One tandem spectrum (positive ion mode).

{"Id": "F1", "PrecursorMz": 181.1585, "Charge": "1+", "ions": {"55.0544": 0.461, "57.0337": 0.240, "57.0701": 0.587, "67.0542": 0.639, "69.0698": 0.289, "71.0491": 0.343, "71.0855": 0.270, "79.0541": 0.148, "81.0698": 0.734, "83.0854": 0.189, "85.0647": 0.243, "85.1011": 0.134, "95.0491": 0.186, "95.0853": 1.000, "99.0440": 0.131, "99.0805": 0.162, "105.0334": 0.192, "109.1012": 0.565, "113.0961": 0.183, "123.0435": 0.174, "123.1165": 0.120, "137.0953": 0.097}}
Ion formula C12H21O+; adduct and structure open. RT = 1.0 min.
Peak assignments: 55.0544 = C4H7+ | 57.0337 = C3H5O+ | 57.0701 = C4H9+ | 67.0542 = C5H7+ | 69.0698 = C5H9+ | 71.0491 = C4H7O+ | 71.0855 = C5H11+ | 79.0541 = C6H7+ | 81.0698 = C6H9+ | 83.0854 = C6H11+ loss of C6H10O | 85.0647 = C5H9O+ loss of C7H12 | 85.1011 = C6H13+ loss of C6H8O | 95.0491 = C6H7O+ loss of C6H14 | 95.0853 = C7H11+ loss of C5H10O | 99.0805 = C6H11O+ loss of C6H10 | 109.1012 = C8H13+ loss of C4H8O | 113.0961 = C7H13O+ loss of C5H8 | 123.1165 = C9H15+ loss of C3H6O | 137.0953 = C9H13O+ loss of C3H8

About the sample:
Source: Mus musculus
Acquired on: Q Exactive
Material: feces
Strain: C57BL/6J
Method: Q Exactive
Title: Hyperglycemic Gut Antibiotic Resilience
